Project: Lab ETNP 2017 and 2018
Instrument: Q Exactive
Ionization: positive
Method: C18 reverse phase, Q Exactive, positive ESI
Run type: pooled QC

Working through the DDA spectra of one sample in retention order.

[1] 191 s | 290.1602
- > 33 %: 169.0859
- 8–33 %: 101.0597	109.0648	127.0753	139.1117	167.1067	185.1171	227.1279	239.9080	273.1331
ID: Ion formula C13H24NO6+; adduct and structure open. Estimated probability 0.99.
Fragment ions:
  101.0597 = C5H9O2+
  109.0648 = C7H9O+
  127.0753 = C7H11O2+
  139.1117 = C9H15O+
  167.1067 = C10H15O2+
  169.0859 = C9H13O3+
  185.1171 = C10H17O3+
  227.1279 = C12H19O4+
  273.1331 = C13H21O6+

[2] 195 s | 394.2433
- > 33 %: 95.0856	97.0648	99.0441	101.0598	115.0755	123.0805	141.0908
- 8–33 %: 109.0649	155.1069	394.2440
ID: C18H36NO8+; most likely C18H32O8 as [M+NH4]+. No structure assigned. Estimated probability 0.94.
Fragment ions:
  95.0856 = C7H11+
  97.0648 = C6H9O+
  99.0441 = C5H7O2+
  101.0598 = C5H9O2+
  109.0649 = C7H9O+
  115.0755 = C6H11O2+
  141.0908 = C8H13O2+
  155.1069 = C9H15O2+
  394.2440 = C18H36NO8+ (precursor)

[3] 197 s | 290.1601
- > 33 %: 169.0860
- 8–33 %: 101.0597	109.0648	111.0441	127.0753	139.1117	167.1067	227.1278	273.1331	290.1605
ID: Ion formula C13H24NO6+; adduct and structure open. Estimated probability 0.99.
Fragment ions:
  101.0597 = C5H9O2+
  109.0648 = C7H9O+
  111.0441 = C6H7O2+
  127.0753 = C7H11O2+
  139.1117 = C9H15O+
  167.1067 = C10H15O2+
  169.0860 = C9H13O3+
  227.1278 = C12H19O4+
  273.1331 = C13H21O6+
  290.1605 = C13H24NO6+ (precursor)

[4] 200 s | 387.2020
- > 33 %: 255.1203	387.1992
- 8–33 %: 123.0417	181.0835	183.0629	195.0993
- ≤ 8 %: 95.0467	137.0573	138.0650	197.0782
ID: Unassigned.

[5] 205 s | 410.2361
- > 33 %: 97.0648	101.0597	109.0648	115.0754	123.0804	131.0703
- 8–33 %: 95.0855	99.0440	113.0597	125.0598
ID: Best formula C22H35NO4S as [M+H]+; not identified further.
Fragment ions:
  95.0855 = C7H11+
  97.0648 = C6H9O+
  99.0440 = C5H7O2+
  101.0597 = C5H9O2+
  109.0648 = C7H9O+
  113.0597 = C6H9O2+
  115.0754 = C6H11O2+
  125.0598 = C7H9O2+
  131.0703 = C6H11O3+

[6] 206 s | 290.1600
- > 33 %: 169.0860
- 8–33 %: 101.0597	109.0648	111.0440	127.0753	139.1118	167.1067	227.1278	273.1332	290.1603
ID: C13H24NO6+; most likely C13H20O6 as [M+NH4]+. No structure assigned. Estimated probability 0.91.
Fragment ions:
  101.0597 = C5H9O2+
  109.0648 = C7H9O+
  111.0440 = C6H7O2+
  127.0753 = C7H11O2+
  139.1118 = C9H15O+
  167.1067 = C10H15O2+
  169.0860 = C9H13O3+
  227.1278 = C12H19O4+
  273.1332 = C13H21O6+
  290.1603 = C13H24NO6+ (precursor)
Ranked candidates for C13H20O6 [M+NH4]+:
  6,8-dioxotridecanedioic acid, O=C(O)CCCCC(=O)CC(=O)CCCCC(=O)O 0.05
  CCC1CC(=O)OC(C)CC(=O)OC(C)CC(=O)O1 0.03
  CC(C)(CC(=O)CC(=O)CC(C)(C)C(=O)O)C(=O)O (in silico) 0.03
  something else 0.89

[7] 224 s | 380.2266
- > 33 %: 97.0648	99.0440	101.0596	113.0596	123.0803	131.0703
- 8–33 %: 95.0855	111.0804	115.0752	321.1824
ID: C17H34NO8+; most likely C17H30O8 as [M+NH4]+. No structure assigned. Estimated probability 0.92.
Fragment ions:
  95.0855 = C7H11+
  97.0648 = C6H9O+
  99.0440 = C5H7O2+
  101.0596 = C5H9O2+
  111.0804 = C7H11O+
  113.0596 = C6H9O2+
  115.0752 = C6H11O2+
  131.0703 = C6H11O3+

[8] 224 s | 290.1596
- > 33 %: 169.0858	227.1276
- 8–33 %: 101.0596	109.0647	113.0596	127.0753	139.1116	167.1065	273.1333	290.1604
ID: C13H24NO6+; most likely C13H20O6 as [M+NH4]+. No structure assigned. Estimated probability 0.89.
Fragment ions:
  101.0596 = C5H9O2+
  109.0647 = C7H9O+
  113.0596 = C6H9O2+
  127.0753 = C7H11O2+
  139.1116 = C9H15O+
  167.1065 = C10H15O2+
  169.0858 = C9H13O3+
  227.1276 = C12H19O4+
  273.1333 = C13H21O6+
  290.1604 = C13H24NO6+ (precursor)
Ranked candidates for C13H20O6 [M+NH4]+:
  6,8-dioxotridecanedioic acid, O=C(O)CCCCC(=O)CC(=O)CCCCC(=O)O 0.05
  CCC1CC(=O)OC(C)CC(=O)OC(C)CC(=O)O1 0.03
  CC(C)(CC(=O)CC(=O)CC(C)(C)C(=O)O)C(=O)O (in silico) 0.03
  something else 0.89

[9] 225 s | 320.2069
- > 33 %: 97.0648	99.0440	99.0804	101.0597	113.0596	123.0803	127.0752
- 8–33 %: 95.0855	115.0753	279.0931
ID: C15H30NO6+; most likely C15H26O6 as [M+NH4]+. No structure assigned. Estimated probability 0.95.
Fragment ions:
  95.0855 = C7H11+
  97.0648 = C6H9O+
  99.0440 = C5H7O2+
  99.0804 = C6H11O+
  101.0597 = C5H9O2+
  113.0596 = C6H9O2+
  115.0753 = C6H11O2+
  127.0752 = C7H11O2+
Ranked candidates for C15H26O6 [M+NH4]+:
  CC1(C)OCC(C2OC(C)(C)OC2C2COC(C)(C)O2)O1 0.21
  something else 0.79

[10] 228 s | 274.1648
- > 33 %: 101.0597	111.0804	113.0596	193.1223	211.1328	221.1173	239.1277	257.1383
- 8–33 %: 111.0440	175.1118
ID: C13H24NO5+; most likely C13H20O5 as [M+NH4]+. No structure assigned. Estimated probability 0.98.
Fragment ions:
  101.0597 = C5H9O2+
  111.0440 = C6H7O2+
  111.0804 = C7H11O+
  113.0596 = C6H9O2+
  175.1118 = C12H15O+
  193.1223 = C12H17O2+
  211.1328 = C12H19O3+
  221.1173 = C13H17O3+
  239.1277 = C13H19O4+
  257.1383 = C13H21O5+
Ranked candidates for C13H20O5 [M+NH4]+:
  CC1CC(C)(C2OC(=O)C(C)C(O)C2C)OC1=O 0.34
  CC(=O)C1(C)CC2(O)CC(C)(C(C)=O)OC2(C)O1 0.08
  something else 0.58

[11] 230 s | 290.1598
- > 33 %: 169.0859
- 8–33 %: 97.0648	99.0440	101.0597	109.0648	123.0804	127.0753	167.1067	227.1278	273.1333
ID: Ion formula C13H24NO6+; adduct and structure open. Estimated probability 0.98.
Fragment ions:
  97.0648 = C6H9O+
  99.0440 = C5H7O2+
  101.0597 = C5H9O2+
  109.0648 = C7H9O+
  127.0753 = C7H11O2+
  167.1067 = C10H15O2+
  169.0859 = C9H13O3+
  227.1278 = C12H19O4+
  273.1333 = C13H21O6+

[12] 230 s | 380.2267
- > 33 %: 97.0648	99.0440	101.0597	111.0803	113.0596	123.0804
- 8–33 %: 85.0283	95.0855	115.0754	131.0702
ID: C17H34NO8+; most likely C17H30O8 as [M+NH4]+. No structure assigned. Estimated probability 0.92.
Fragment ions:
  85.0283 = C4H5O2+
  95.0855 = C7H11+
  97.0648 = C6H9O+
  99.0440 = C5H7O2+
  101.0597 = C5H9O2+
  111.0803 = C7H11O+
  113.0596 = C6H9O2+
  115.0754 = C6H11O2+
  131.0702 = C6H11O3+

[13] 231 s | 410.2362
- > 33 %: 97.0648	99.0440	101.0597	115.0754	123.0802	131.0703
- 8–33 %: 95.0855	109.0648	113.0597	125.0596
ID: Formula C22H35NO4S ([M+H]+), rings plus double bonds: 6. No structure assigned.
Fragment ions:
  95.0855 = C7H11+
  97.0648 = C6H9O+
  99.0440 = C5H7O2+
  101.0597 = C5H9O2+
  109.0648 = C7H9O+
  113.0597 = C6H9O2+
  115.0754 = C6H11O2+
  125.0596 = C7H9O2+
  131.0703 = C6H11O3+

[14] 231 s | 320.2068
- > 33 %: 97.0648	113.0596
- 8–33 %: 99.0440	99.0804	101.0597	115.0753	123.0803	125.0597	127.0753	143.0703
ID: C15H30NO6+; most likely C15H26O6 as [M+NH4]+. No structure assigned. Estimated probability 0.94.
Fragment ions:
  97.0648 = C6H9O+
  99.0440 = C5H7O2+
  99.0804 = C6H11O+
  101.0597 = C5H9O2+
  113.0596 = C6H9O2+
  115.0753 = C6H11O2+
  125.0597 = C7H9O2+
  127.0753 = C7H11O2+
  143.0703 = C7H11O3+
Ranked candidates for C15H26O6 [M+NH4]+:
  CC1(C)OCC(C2OC(C)(C)OC2C2COC(C)(C)O2)O1 0.21
  something else 0.79

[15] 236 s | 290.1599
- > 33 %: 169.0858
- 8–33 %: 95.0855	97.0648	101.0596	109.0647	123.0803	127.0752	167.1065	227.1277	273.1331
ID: Ion formula C13H24NO6+; adduct and structure open. Estimated probability 0.99.
Fragment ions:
  95.0855 = C7H11+
  97.0648 = C6H9O+
  101.0596 = C5H9O2+
  109.0647 = C7H9O+
  127.0752 = C7H11O2+
  167.1065 = C10H15O2+
  169.0858 = C9H13O3+
  227.1277 = C12H19O4+
  273.1331 = C13H21O6+

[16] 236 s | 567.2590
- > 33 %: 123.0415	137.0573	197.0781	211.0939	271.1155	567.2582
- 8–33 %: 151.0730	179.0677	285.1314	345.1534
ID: Unassigned.

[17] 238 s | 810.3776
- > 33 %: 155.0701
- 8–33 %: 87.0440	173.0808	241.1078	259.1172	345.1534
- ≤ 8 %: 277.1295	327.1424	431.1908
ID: C36H60NO19+; most likely C36H56O19 as [M+NH4]+. No structure assigned. Class: Carboxylic acids and derivatives. Estimated probability 0.96.
Fragment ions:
  87.0440 = C4H7O2+
  155.0701 = C8H11O3+
  173.0808 = C8H13O4+
  241.1078 = C12H17O5+
  259.1172 = C12H19O6+
  345.1534 = C16H25O8+
  431.1908 = C20H31O10+
Ranked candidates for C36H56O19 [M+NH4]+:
  CC(O)CC(=O)OC(C)CC(=O)OC(C)CC(=O)OC(C)CC(=O)OC(C)CC(=O)OC(C)CC(=O)OC(C)CC(=O)OC(C)CC(=O)OC(C)CC(=O)O 0.53
  something else 0.47

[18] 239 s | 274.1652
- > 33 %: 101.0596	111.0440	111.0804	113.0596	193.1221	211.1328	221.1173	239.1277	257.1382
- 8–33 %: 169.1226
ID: Ion formula C13H24NO5+; adduct and structure open. Estimated probability 1.00.
Fragment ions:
  101.0596 = C5H9O2+
  111.0440 = C6H7O2+
  111.0804 = C7H11O+
  113.0596 = C6H9O2+
  169.1226 = C10H17O2+
  193.1221 = C12H17O2+
  211.1328 = C12H19O3+
  221.1173 = C13H17O3+
  239.1277 = C13H19O4+
  257.1382 = C13H21O5+

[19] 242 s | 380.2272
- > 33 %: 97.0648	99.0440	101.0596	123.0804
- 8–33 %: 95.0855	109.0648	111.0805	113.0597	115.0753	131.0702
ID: C17H34NO8+; most likely C17H30O8 as [M+NH4]+. No structure assigned. Estimated probability 0.92.
Fragment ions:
  95.0855 = C7H11+
  97.0648 = C6H9O+
  99.0440 = C5H7O2+
  101.0596 = C5H9O2+
  109.0648 = C7H9O+
  111.0805 = C7H11O+
  113.0597 = C6H9O2+
  115.0753 = C6H11O2+
  131.0702 = C6H11O3+

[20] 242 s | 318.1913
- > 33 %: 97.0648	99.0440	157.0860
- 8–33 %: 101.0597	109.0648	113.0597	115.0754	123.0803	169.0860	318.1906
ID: Ion formula C15H28NO6+; adduct and structure open. Estimated probability 0.99.
Fragment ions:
  97.0648 = C6H9O+
  99.0440 = C5H7O2+
  101.0597 = C5H9O2+
  109.0648 = C7H9O+
  113.0597 = C6H9O2+
  115.0754 = C6H11O2+
  157.0860 = C8H13O3+
  169.0860 = C9H13O3+
  318.1906 = C15H28NO6+ (precursor)

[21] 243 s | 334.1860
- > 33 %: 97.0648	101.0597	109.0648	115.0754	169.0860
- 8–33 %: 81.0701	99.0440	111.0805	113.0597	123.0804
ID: C15H28NO7+; most likely C15H24O7 as [M+NH4]+. No structure assigned. Estimated probability 0.93.
Fragment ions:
  81.0701 = C6H9+
  97.0648 = C6H9O+
  99.0440 = C5H7O2+
  101.0597 = C5H9O2+
  109.0648 = C7H9O+
  111.0805 = C7H11O+
  113.0597 = C6H9O2+
  115.0754 = C6H11O2+
  169.0860 = C9H13O3+

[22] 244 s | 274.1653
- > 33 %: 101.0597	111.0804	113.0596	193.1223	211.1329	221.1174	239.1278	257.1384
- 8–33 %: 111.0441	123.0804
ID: Ion formula C13H24NO5+; adduct and structure open. Estimated probability 1.00.
Fragment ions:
  101.0597 = C5H9O2+
  111.0441 = C6H7O2+
  111.0804 = C7H11O+
  113.0596 = C6H9O2+
  193.1223 = C12H17O2+
  211.1329 = C12H19O3+
  221.1174 = C13H17O3+
  239.1278 = C13H19O4+
  257.1384 = C13H21O5+

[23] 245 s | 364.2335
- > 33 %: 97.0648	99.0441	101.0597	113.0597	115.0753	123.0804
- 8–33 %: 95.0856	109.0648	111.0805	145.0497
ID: C17H34NO7+; most likely C17H30O7 as [M+NH4]+. No structure assigned. Estimated probability 0.90.
Fragment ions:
  95.0856 = C7H11+
  97.0648 = C6H9O+
  99.0441 = C5H7O2+
  101.0597 = C5H9O2+
  109.0648 = C7H9O+
  111.0805 = C7H11O+
  113.0597 = C6H9O2+
  115.0753 = C6H11O2+
  145.0497 = C6H9O4+

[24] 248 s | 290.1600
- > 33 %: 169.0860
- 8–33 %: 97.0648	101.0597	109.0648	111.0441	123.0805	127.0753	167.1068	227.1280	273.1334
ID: C13H24NO6+; most likely C13H20O6 as [M+NH4]+. No structure assigned. Estimated probability 0.90.
Fragment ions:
  97.0648 = C6H9O+
  101.0597 = C5H9O2+
  109.0648 = C7H9O+
  111.0441 = C6H7O2+
  127.0753 = C7H11O2+
  167.1068 = C10H15O2+
  169.0860 = C9H13O3+
  227.1280 = C12H19O4+
  273.1334 = C13H21O6+
Ranked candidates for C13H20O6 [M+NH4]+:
  6,8-dioxotridecanedioic acid, O=C(O)CCCCC(=O)CC(=O)CCCCC(=O)O 0.05
  CCC1CC(=O)OC(C)CC(=O)OC(C)CC(=O)O1 0.03
  CC(C)(CC(=O)CC(=O)CC(C)(C)C(=O)O)C(=O)O (in silico) 0.03
  something else 0.89

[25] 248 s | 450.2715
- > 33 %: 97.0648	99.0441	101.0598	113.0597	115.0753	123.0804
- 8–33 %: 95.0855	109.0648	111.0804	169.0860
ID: C21H40NO9+; most likely C21H36O9 as [M+NH4]+. No structure assigned. Estimated probability 0.95.
Fragment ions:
  95.0855 = C7H11+
  97.0648 = C6H9O+
  99.0441 = C5H7O2+
  101.0598 = C5H9O2+
  109.0648 = C7H9O+
  111.0804 = C7H11O+
  113.0597 = C6H9O2+
  115.0753 = C6H11O2+
  169.0860 = C9H13O3+

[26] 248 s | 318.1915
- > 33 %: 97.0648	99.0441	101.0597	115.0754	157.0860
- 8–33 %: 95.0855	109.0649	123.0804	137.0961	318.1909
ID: Ion formula C15H28NO6+; adduct and structure open. Estimated probability 0.98.
Fragment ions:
  95.0855 = C7H11+
  97.0648 = C6H9O+
  99.0441 = C5H7O2+
  101.0597 = C5H9O2+
  109.0649 = C7H9O+
  115.0754 = C6H11O2+
  157.0860 = C8H13O3+
  318.1909 = C15H28NO6+ (precursor)

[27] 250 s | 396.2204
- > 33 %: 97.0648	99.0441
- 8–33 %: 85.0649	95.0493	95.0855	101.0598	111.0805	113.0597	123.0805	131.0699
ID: Formula only (level 4): C21H33NO4S, [M+H]+.
Fragment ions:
  85.0649 = C5H9O+
  95.0493 = C6H7O+
  95.0855 = C7H11+
  97.0648 = C6H9O+
  99.0441 = C5H7O2+
  101.0598 = C5H9O2+
  111.0805 = C7H11O+
  113.0597 = C6H9O2+
  131.0699 = C6H11O3+

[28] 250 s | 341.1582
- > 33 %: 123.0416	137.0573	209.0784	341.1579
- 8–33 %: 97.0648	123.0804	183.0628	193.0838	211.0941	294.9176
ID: C15H26NaO7+; most likely C15H26O7 as [M+Na]+. No structure assigned. Estimated probability 0.90.
Fragment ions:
  97.0648 = C6H9O+
  137.0573 = C6H10NaO2+
  183.0628 = C7H12NaO4+
  193.0838 = C9H14NaO3+
  209.0784 = C9H14NaO4+
  211.0941 = C9H16NaO4+
  341.1579 = C15H26NaO7+ (precursor)

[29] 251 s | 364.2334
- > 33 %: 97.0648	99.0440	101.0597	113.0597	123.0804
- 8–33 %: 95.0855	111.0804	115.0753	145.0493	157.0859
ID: C17H34NO7+; most likely C17H30O7 as [M+NH4]+. No structure assigned. Estimated probability 0.90.
Fragment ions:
  95.0855 = C7H11+
  97.0648 = C6H9O+
  99.0440 = C5H7O2+
  101.0597 = C5H9O2+
  111.0804 = C7H11O+
  113.0597 = C6H9O2+
  115.0753 = C6H11O2+
  145.0493 = C6H9O4+
  157.0859 = C8H13O3+

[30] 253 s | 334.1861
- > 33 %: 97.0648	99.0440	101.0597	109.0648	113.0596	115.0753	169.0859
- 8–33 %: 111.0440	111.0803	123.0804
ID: C15H28NO7+; most likely C15H24O7 as [M+NH4]+. No structure assigned. Estimated probability 0.93.
Fragment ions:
  97.0648 = C6H9O+
  99.0440 = C5H7O2+
  101.0597 = C5H9O2+
  109.0648 = C7H9O+
  111.0440 = C6H7O2+
  111.0803 = C7H11O+
  113.0596 = C6H9O2+
  115.0753 = C6H11O2+
  169.0859 = C9H13O3+

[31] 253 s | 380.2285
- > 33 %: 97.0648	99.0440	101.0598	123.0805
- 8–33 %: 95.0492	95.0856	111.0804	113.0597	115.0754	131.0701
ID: C17H34NO8+; most likely C17H30O8 as [M+NH4]+. No structure assigned. Estimated probability 0.93.
Fragment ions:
  95.0492 = C6H7O+
  95.0856 = C7H11+
  97.0648 = C6H9O+
  99.0440 = C5H7O2+
  101.0598 = C5H9O2+
  111.0804 = C7H11O+
  113.0597 = C6H9O2+
  115.0754 = C6H11O2+
  131.0701 = C6H11O3+

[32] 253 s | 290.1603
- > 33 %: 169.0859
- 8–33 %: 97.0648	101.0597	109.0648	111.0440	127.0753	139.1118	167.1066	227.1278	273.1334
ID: Ion formula C13H24NO6+; adduct and structure open. Estimated probability 0.99.
Fragment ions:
  97.0648 = C6H9O+
  101.0597 = C5H9O2+
  109.0648 = C7H9O+
  111.0440 = C6H7O2+
  127.0753 = C7H11O2+
  139.1118 = C9H15O+
  167.1066 = C10H15O2+
  169.0859 = C9H13O3+
  227.1278 = C12H19O4+
  273.1334 = C13H21O6+

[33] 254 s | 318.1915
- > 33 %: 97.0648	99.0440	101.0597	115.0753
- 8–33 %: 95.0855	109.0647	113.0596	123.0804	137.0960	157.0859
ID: Ion formula C15H28NO6+; adduct and structure open. Estimated probability 0.98.
Fragment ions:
  95.0855 = C7H11+
  97.0648 = C6H9O+
  99.0440 = C5H7O2+
  101.0597 = C5H9O2+
  109.0647 = C7H9O+
  113.0596 = C6H9O2+
  115.0753 = C6H11O2+
  157.0859 = C8H13O3+

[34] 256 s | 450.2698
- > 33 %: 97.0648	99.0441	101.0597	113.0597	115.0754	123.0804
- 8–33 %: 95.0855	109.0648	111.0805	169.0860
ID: C21H40NO9+; most likely C21H36O9 as [M+NH4]+. No structure assigned. Estimated probability 0.95.
Fragment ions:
  95.0855 = C7H11+
  97.0648 = C6H9O+
  99.0441 = C5H7O2+
  101.0597 = C5H9O2+
  109.0648 = C7H9O+
  111.0805 = C7H11O+
  113.0597 = C6H9O2+
  115.0754 = C6H11O2+
  169.0860 = C9H13O3+

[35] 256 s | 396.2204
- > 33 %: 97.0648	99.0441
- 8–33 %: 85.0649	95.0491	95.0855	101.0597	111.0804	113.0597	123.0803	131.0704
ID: Ion C21H34NO4S+; neutral C21H33NO4S, RDBE 6; structure open.
Fragment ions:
  85.0649 = C5H9O+
  95.0491 = C6H7O+
  95.0855 = C7H11+
  97.0648 = C6H9O+
  99.0441 = C5H7O2+
  101.0597 = C5H9O2+
  111.0804 = C7H11O+
  113.0597 = C6H9O2+
  131.0704 = C6H11O3+

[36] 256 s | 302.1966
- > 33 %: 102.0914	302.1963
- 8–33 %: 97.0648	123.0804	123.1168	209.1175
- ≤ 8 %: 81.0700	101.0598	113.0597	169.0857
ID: Precursor ion composition C15H28NO5+; no structure assigned.
Fragment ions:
  81.0700 = C6H9+
  97.0648 = C6H9O+
  101.0598 = C5H9O2+
  113.0597 = C6H9O2+
  123.1168 = C9H15+
  169.0857 = C9H13O3+
  209.1175 = C12H17O3+
  302.1963 = C15H28NO5+ (precursor)

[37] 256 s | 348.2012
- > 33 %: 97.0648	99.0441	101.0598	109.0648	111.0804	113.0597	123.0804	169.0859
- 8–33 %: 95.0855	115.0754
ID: C16H30NO7+; most likely C16H26O7 as [M+NH4]+. No structure assigned. Estimated probability 0.90.
Fragment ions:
  95.0855 = C7H11+
  97.0648 = C6H9O+
  99.0441 = C5H7O2+
  101.0598 = C5H9O2+
  109.0648 = C7H9O+
  111.0804 = C7H11O+
  113.0597 = C6H9O2+
  115.0754 = C6H11O2+
  169.0859 = C9H13O3+

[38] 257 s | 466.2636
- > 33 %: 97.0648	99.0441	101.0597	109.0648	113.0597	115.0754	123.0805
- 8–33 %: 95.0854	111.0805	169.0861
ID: C21H40NO10+; most likely C21H36O10 as [M+NH4]+. No structure assigned. Estimated probability 0.91.
Fragment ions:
  95.0854 = C7H11+
  97.0648 = C6H9O+
  99.0441 = C5H7O2+
  101.0597 = C5H9O2+
  109.0648 = C7H9O+
  111.0805 = C7H11O+
  113.0597 = C6H9O2+
  115.0754 = C6H11O2+
  169.0861 = C9H13O3+
